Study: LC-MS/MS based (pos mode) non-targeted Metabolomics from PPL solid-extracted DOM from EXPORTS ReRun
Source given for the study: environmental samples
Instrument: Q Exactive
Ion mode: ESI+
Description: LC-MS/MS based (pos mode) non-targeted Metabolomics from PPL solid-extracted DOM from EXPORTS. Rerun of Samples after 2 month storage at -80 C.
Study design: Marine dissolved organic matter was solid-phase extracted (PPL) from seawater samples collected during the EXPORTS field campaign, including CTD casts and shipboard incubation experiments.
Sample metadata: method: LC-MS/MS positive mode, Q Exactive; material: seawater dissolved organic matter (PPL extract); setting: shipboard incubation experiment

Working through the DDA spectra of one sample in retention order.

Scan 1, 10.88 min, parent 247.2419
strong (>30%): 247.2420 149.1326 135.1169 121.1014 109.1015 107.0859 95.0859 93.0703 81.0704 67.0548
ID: The ion is C18H31+.
Assigned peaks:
  247.2420 C18H31+ (precursor)
  149.1326 C11H17+
  135.1169 C10H15+
  121.1014 C9H13+
  109.1015 C8H13+
  107.0859 C8H11+
  95.0859 C7H11+
  93.0703 C7H9+
  81.0704 C6H9+
  67.0548 C5H7+

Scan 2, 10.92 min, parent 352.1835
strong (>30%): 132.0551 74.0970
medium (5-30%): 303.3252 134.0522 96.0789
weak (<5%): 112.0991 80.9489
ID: Not annotated.

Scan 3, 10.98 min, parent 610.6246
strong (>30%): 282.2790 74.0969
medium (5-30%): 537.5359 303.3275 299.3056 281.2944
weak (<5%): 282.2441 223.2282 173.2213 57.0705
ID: Not annotated.

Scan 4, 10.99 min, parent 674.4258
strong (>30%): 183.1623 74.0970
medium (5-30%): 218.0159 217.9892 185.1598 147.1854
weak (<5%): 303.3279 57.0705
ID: Unknown.

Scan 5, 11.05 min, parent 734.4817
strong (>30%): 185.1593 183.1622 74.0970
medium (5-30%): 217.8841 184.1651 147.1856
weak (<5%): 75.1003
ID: No annotation.

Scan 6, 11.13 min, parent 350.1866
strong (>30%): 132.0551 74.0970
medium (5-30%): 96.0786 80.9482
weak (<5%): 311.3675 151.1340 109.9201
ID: No confident match or formula.

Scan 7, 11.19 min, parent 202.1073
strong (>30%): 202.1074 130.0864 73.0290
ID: The ion is C9H16NO4+. Class: Carboxylic acids and derivatives.
Assigned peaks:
  202.1074 C9H16NO4+ (precursor)
  130.0864 C6H12NO2+
  73.0290 C3H5O2+

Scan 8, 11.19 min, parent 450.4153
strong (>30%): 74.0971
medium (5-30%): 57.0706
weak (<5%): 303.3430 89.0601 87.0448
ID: No annotation.

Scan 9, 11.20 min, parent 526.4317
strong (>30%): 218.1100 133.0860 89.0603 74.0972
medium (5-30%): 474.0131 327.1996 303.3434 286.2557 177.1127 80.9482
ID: The ion is C27H60NO8+. Class: Organooxygen compounds.

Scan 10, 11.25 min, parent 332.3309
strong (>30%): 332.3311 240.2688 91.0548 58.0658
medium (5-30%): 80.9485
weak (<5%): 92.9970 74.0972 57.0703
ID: [M]+ of C23H42N: Benzyl-dimethyl-tetradecylammonium, CCCCCCCCCCCCCC[N+](C)(C)Cc1ccccc1, or an isomer much like it. Class: Benzene and substituted derivatives.
Chance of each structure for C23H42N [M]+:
  Benzyl-dimethyl-tetradecylammonium, CCCCCCCCCCCCCC[N+](C)(C)Cc1ccccc1: 0.48
  not listed: 0.52
Assigned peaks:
  332.3311 C23H42N+ (precursor)
  240.2688 C16H34N+
  91.0548 C7H7+
  58.0658 C3H8N+

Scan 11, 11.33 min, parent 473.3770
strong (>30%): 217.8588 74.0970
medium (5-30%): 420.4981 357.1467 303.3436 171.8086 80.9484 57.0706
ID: No confident match or formula.

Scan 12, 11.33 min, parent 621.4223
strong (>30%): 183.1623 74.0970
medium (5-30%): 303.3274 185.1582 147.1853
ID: No confident match or formula.

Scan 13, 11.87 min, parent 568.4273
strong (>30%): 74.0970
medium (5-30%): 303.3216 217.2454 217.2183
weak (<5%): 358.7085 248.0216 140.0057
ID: No confident match or formula.

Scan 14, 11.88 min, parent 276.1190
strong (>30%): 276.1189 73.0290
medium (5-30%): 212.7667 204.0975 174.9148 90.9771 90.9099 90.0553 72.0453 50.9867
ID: The ion is C10H18N3O6+.
Assigned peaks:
  276.1189 C10H18N3O6+ (precursor)
  204.0975 C7H14N3O4+
  90.0553 C3H8NO2+
  73.0290 C3H5O2+
  72.0453 C3H6NO+

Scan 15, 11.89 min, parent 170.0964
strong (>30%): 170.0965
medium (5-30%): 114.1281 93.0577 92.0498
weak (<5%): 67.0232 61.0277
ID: The ion is C12H12N+. Class: Benzene and substituted derivatives.
Assigned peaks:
  170.0965 C12H12N+ (precursor)
  93.0577 C6H7N+•
  92.0498 C6H6N+

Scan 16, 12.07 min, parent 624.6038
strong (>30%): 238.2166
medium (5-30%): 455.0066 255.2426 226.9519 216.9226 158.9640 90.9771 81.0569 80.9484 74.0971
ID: Unknown.

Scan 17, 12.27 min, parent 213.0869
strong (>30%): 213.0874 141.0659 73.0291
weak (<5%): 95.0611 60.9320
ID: The ion is C9H13N2O4+.
Assigned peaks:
  213.0874 C9H13N2O4+ (precursor)
  141.0659 C6H9N2O2+
  95.0611 C5H7N2+
  73.0291 C3H5O2+

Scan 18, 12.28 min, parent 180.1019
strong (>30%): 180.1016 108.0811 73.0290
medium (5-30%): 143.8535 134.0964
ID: The ion is C10H14NO2+.
Chance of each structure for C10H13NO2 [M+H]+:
  3-hydroxy-N-(4-methylphenyl)propanamide, Cc1ccc(NC(=O)CCO)cc1: 0.07
  5-(3-hydroxypropionyl)-2,3-dihydro-1H-pyrrolizine, O=C(CCO)c1ccc2n1CCC2: 0.03
  not listed: 0.90
Assigned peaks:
  180.1016 C10H14NO2+ (precursor)
  134.0964 C9H12N+
  108.0811 C7H10N+
  73.0290 C3H5O2+

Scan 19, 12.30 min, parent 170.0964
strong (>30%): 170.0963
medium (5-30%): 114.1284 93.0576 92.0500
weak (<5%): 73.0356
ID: The ion is C12H12N+. Class: Benzene and substituted derivatives.
Assigned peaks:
  170.0963 C12H12N+ (precursor)
  93.0576 C6H7N+•
  92.0500 C6H6N+

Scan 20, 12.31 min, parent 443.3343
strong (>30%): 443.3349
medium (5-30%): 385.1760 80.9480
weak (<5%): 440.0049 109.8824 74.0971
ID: Unknown.
